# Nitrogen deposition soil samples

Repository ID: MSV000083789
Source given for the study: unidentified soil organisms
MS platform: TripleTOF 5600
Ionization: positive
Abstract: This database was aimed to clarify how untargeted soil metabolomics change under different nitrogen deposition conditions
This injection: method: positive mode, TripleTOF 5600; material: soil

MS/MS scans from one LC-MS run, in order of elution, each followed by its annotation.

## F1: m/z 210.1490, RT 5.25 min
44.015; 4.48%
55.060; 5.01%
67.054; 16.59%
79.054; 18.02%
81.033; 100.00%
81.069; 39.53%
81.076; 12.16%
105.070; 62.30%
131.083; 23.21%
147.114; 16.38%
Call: Composition C12H20NO2+; not identified further. Confidence 0.99.
Peak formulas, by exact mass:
67.054 C5H7+
79.054 C6H7+
81.033 C5H5O+
81.069 C6H9+
105.070 C8H9+

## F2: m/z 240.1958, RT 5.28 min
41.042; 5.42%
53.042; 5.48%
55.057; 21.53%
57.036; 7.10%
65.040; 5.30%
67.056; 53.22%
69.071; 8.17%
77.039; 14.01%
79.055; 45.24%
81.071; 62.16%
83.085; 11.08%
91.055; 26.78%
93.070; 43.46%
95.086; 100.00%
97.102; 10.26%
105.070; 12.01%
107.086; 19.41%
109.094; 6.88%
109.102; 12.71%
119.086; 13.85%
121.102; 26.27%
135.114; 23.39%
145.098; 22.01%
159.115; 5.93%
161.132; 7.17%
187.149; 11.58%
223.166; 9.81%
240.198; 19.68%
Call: Composition C14H26NO2+; not identified further. Confidence 0.99.
Peak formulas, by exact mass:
67.056 C5H7+
69.071 C5H9+
77.039 C6H5+
79.055 C6H7+
81.071 C6H9+
83.085 C6H11+
91.055 C7H7+
93.070 C7H9+
95.086 C7H11+
97.102 C7H13+
105.070 C8H9+
107.086 C8H11+
109.102 C8H13+
119.086 C9H11+
121.102 C9H13+
161.132 C12H17+ (loss of C2H9NO2)
187.149 C14H19+ (loss of 2 H2O + NH3)
240.198 precursor

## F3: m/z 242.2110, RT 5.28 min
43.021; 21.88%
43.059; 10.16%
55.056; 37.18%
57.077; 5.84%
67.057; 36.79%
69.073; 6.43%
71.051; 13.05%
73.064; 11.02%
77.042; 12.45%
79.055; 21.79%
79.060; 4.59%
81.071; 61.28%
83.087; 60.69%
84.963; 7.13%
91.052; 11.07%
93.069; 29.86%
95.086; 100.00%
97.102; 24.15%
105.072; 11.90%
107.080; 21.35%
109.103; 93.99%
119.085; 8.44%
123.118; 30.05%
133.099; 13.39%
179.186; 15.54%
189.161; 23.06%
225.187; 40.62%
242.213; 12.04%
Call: Composition C14H28NO2+; not identified further. Confidence 0.97.
Peak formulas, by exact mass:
73.064 C4H9O+
79.055 C6H7+
81.071 C6H9+
83.087 C6H11+
93.069 C7H9+
95.086 C7H11+
97.102 C7H13+
105.072 C8H9+
109.103 C8H13+
119.085 C9H11+
123.118 C9H15+
225.187 C14H25O2+ (loss of NH3)
242.213 precursor

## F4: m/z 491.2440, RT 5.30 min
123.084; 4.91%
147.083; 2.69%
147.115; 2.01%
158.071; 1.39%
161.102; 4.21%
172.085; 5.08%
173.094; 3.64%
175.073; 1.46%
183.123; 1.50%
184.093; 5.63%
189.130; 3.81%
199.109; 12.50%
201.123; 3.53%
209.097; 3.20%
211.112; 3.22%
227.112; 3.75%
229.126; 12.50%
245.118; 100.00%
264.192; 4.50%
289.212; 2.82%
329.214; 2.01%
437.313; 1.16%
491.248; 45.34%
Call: Composition C30H35O6+; not identified further. This ion alone may not settle the call. Confidence 0.93.
Peak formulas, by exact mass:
245.118 C15H17O3+
491.248 precursor

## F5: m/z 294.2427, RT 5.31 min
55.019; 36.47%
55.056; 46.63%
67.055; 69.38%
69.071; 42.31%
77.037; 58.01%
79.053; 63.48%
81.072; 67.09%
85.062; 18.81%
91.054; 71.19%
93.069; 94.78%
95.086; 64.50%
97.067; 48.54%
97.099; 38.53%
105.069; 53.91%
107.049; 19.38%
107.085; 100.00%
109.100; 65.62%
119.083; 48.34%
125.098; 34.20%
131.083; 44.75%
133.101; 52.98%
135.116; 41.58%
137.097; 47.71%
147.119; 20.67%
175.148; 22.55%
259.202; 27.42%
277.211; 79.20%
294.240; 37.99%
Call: Composition C18H32NO2+; not identified further. Confidence 0.97.
Peak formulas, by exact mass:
55.019 C3H3O+
55.056 C4H7+
67.055 C5H7+
69.071 C5H9+
77.037 C6H5+
79.053 C6H7+
91.054 C7H7+
93.069 C7H9+
95.086 C7H11+
105.069 C8H9+
107.049 C7H7O+
107.085 C8H11+
133.101 C10H13+
135.116 C10H15+
137.097 C9H13O+
175.148 C13H19+
294.240 precursor

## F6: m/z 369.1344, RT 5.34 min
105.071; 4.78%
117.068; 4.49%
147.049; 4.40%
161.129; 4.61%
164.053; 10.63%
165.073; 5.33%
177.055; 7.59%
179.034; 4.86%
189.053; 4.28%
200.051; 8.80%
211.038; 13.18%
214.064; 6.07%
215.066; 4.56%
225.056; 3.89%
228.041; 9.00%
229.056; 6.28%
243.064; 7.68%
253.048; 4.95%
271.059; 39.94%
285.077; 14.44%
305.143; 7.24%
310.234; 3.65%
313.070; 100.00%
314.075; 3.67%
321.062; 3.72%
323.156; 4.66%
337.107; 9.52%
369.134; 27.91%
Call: Ion C21H21O6+, likely [M+H]+ of C21H20O6; structure open. Confidence 0.93.
Candidates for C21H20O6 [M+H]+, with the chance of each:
0.29 Glycycoumarin, COc1c(CC=C(C)C)c(O)cc2oc(=O)c(-c3ccc(O)cc3O)cc12
0.08 Glicoricone, COc1c(CC=C(C)C)c(O)cc(O)c1-c1coc2cc(O)ccc2c1=O
0.06 7-O-Methylluteone, COc1cc2occ(-c3ccc(O)cc3O)c(=O)c2c(O)c1CC=C(C)C
0.05 COc1cc(O)c(CC=C(C)C)c(O)c1-c1coc2cc(O)ccc2c1=O (in silico)
0.04 COc1cc(-c2coc3c(CC=C(C)C)c(O)ccc3c2=O)c(O)cc1O (in silico)
0.48 not listed
Peak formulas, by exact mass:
105.071 C8H9+
177.055 C10H9O3+
179.034 C9H7O4+
211.038 C13H7O3+
243.064 C14H11O4+
253.048 C15H9O4+
271.059 C15H11O5+ (loss of C6H10O)
285.077 C16H13O5+ (loss of C5H8O)
313.070 C17H13O6+ (loss of C4H8)
337.107 C20H17O5+ (loss of CH4O)
369.134 precursor

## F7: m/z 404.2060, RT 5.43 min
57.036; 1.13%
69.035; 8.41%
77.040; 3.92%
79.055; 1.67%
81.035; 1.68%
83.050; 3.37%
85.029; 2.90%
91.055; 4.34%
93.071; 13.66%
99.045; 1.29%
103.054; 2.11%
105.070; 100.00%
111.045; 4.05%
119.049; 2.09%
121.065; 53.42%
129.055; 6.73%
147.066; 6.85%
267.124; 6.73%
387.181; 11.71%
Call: Composition C22H30NO6+; not identified further. Confidence 1.00.
Peak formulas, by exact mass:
69.035 C4H5O+
91.055 C7H7+
93.071 C7H9+
105.070 C8H9+
111.045 C6H7O2+
121.065 C8H9O+
129.055 C6H9O3+
147.066 C6H11O4+
267.124 C14H19O5+
387.181 C22H27O6+ (loss of NH3)

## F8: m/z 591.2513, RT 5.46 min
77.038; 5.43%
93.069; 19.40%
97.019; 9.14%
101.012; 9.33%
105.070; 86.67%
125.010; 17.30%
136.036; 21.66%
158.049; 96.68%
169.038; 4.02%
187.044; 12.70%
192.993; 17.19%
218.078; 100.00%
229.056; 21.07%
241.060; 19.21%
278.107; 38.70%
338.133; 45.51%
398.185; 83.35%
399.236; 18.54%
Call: C33H36FN2O7+ fits the precursor and fragments; [M+H]+ of C33H35FN2O7. Structure not assigned.
Peak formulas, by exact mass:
77.038 C6H5+
93.069 C7H9+
97.019 C4H2FN2+
338.133 C24H17FN+

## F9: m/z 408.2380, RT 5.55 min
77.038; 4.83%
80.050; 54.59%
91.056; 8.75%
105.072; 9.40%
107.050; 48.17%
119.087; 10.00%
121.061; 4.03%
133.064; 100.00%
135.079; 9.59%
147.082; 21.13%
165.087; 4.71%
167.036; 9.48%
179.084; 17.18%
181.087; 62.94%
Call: Composition C22H34NO6+; not identified further. Confidence 0.99.
Peak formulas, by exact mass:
77.038 C6H5+
91.056 C7H7+
107.050 C7H7O+
119.087 C9H11+
133.064 C9H9O+
147.082 C10H11O+
181.087 C10H13O3+

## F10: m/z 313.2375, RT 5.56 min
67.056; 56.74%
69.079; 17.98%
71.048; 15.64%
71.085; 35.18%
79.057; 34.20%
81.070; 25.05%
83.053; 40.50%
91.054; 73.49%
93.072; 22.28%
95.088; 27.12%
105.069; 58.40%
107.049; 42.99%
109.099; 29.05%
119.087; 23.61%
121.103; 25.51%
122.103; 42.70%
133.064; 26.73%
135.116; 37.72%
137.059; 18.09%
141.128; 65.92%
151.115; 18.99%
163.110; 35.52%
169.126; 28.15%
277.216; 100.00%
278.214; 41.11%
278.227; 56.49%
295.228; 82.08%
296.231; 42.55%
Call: Composition C18H33O4+; not identified further. Likely class: Fatty Acyls. Confidence 0.98.
Peak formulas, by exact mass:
67.056 C5H7+
71.085 C5H11+
81.070 C6H9+
91.054 C7H7+
105.069 C8H9+
107.049 C7H7O+
119.087 C9H11+
121.103 C9H13+
133.064 C9H9O+
135.116 C10H15+
137.059 C8H9O2+
141.128 C9H17O+
277.216 C18H29O2+ (loss of 2 H2O)
295.228 C18H31O3+ (loss of H2O)

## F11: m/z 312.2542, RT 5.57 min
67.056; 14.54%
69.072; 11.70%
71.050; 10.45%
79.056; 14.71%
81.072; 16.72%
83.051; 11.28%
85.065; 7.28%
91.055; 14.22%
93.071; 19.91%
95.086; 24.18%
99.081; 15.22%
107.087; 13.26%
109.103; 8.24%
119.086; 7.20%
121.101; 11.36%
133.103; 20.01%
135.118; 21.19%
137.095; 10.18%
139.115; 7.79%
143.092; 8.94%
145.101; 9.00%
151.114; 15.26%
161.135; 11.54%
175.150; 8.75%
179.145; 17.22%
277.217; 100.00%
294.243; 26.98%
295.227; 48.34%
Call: Composition C18H34NO3+; not identified further. Confidence 1.00.
Peak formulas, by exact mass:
67.056 C5H7+
71.050 C4H7O+
81.072 C6H9+
85.065 C5H9O+
91.055 C7H7+
93.071 C7H9+
95.086 C7H11+
99.081 C6H11O+
107.087 C8H11+
109.103 C8H13+
119.086 C9H11+
121.101 C9H13+
133.103 C10H13+
135.118 C10H15+
137.095 C9H13O+
145.101 C11H13+
277.217 C18H29O2+ (loss of H2O + NH3)
294.243 C18H32NO2+ (loss of H2O)
295.227 C18H31O3+ (loss of NH3)

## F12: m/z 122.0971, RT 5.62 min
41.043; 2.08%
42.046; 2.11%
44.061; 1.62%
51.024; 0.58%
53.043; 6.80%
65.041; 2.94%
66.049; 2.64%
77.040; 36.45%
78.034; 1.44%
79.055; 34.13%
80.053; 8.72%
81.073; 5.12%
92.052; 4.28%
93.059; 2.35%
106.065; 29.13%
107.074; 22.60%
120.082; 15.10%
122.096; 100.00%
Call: Ion C8H12N+, likely [M+H]+ of C8H11N; structure open. Likely class: Pyridines and derivatives. Confidence 0.98.
Candidates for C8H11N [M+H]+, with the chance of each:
0.28 2,4,6-Trimethylpyridine, Cc1cc(C)nc(C)c1
0.06 2,3,6-trimethylpyridine, Cc1ccc(C)c(C)n1
0.04 2,3,5-Trimethylpyridine, Cc1cnc(C)c(C)c1
0.62 not listed
Peak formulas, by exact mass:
77.040 C6H5+ (loss of C2H7N)
79.055 C6H7+ (loss of C2H5N)
106.065 C7H8N+ (loss of CH4)
122.096 precursor

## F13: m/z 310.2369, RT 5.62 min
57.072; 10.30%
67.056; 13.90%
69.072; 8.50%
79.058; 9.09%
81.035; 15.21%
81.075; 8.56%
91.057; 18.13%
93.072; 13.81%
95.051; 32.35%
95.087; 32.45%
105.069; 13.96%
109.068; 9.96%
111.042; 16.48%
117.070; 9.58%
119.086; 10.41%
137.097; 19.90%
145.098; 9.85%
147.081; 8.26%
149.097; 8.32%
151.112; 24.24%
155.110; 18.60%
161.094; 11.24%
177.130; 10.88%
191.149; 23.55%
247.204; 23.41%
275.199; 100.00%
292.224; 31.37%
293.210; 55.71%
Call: Tentative composition C18H32NO3+. Confidence 0.62.
Peak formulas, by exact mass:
67.056 C5H7+
69.072 C5H9+
81.035 C5H5O+
95.051 C6H7O+
95.087 C7H11+
105.069 C8H9+
117.070 C9H9+
119.086 C9H11+
137.097 C9H13O+
147.081 C10H11O+
149.097 C10H13O+
151.112 C10H15O+
247.204 C17H27O+ (loss of CH5NO2)
275.199 C18H27O2+ (loss of H2O + NH3)
293.210 C18H29O3+ (loss of NH3)

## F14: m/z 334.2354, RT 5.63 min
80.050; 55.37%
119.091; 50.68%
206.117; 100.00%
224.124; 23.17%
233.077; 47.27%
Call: Composition C18H33NNaO3+; not identified further. This ion alone may not settle the call. Confidence 0.98.
Peak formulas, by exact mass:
80.050 C5H6N+
206.117 C10H17NNaO2+

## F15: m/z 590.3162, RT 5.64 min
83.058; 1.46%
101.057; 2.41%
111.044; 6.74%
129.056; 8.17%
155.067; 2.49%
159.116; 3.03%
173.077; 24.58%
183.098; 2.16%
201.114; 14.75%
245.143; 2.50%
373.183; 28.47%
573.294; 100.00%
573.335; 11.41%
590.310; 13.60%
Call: Ion C28H48NO12+, likely [M+NH4]+ of C28H44O12; structure open. Confidence 0.94.
Candidates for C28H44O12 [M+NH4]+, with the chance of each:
0.11 O=C1CCCCC(=O)OCCCCOC(=O)CCC(=O)OCCCCOC(=O)CCCCC(=O)OCCCCO1 (in silico)
0.89 not listed
Peak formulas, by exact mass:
111.044 C6H7O2+
129.056 C6H9O3+
201.114 C10H17O4+
573.294 C28H45O12+ (loss of NH3)

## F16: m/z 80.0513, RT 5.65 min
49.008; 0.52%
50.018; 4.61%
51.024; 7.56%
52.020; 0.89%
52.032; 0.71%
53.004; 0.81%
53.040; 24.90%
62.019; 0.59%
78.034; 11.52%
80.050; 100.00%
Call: Composition C5H6N+; not identified further. Confidence 0.91.
Peak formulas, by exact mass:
51.024 C4H3+ (loss of CH3N)
53.040 C4H5+ (loss of HCN)
80.050 precursor

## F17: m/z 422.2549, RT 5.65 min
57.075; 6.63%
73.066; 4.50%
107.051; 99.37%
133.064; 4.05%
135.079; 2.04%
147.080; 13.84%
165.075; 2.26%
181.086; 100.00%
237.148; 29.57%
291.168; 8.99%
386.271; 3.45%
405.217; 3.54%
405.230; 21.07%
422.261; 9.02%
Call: Ion C23H36NO6+, likely [M+NH4]+ of C23H32O6; structure open. Confidence 0.93.
Peak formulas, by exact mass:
73.066 C4H9O+
133.064 C9H9O+
147.080 C10H11O+
181.086 C10H13O3+
237.148 C14H21O3+
405.230 C23H33O6+ (loss of NH3)

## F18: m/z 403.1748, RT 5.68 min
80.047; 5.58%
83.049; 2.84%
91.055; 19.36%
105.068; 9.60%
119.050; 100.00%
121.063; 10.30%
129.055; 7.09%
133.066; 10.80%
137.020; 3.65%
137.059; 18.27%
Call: Ion C22H27O7+, likely [M+H]+ of C22H26O7; structure open. Confidence 0.92.
Candidates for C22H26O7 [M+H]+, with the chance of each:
0.06 Cc1ccc(C2OC3COC(c4ccc(CO)cc4)OC3C(C(O)CO)O2)cc1 (in silico)
0.04 Cc1ccc(C2OCC3OC(c4ccc(CO)cc4)OC(C(O)CO)C3O2)cc1 (in silico)
0.04 Cc1ccc(C(=O)OCC(O)C(O)C(O)C2COC(c3ccc(C)cc3)O2)cc1 (in silico)
0.86 not listed
Peak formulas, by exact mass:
91.055 C7H7+
119.050 C8H7O+
129.055 C6H9O3+
133.066 C9H9O+
137.059 C8H9O2+

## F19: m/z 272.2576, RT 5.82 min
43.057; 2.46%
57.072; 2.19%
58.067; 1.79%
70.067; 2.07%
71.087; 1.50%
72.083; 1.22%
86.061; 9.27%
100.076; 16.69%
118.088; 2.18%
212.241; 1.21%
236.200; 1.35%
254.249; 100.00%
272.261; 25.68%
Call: Composition C16H34NO2+; not identified further. May be an in-source fragment. Confidence 1.00.
Peak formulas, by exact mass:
86.061 C4H8NO+
100.076 C5H10NO+
254.249 C16H32NO+ (loss of H2O)
272.261 precursor

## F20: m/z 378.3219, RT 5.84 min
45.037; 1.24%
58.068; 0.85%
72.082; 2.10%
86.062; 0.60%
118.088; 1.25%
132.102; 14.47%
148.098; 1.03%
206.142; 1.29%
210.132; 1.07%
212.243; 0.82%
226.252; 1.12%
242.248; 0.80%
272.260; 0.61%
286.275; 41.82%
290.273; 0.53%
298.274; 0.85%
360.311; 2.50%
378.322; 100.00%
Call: Composition C20H44NO5+; not identified further. Confidence 0.97.
Candidates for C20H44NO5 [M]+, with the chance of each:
0.20 CCCCCCCCCCCC[N+](CCO)(CC(O)CO)CC(O)CO (in silico)
0.80 not listed
Peak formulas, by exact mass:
72.082 C4H10N+
132.102 C6H14NO2+
286.275 C17H36NO2+ (loss of C3H8O3)
360.311 C20H42NO4+ (loss of H2O)
378.322 precursor
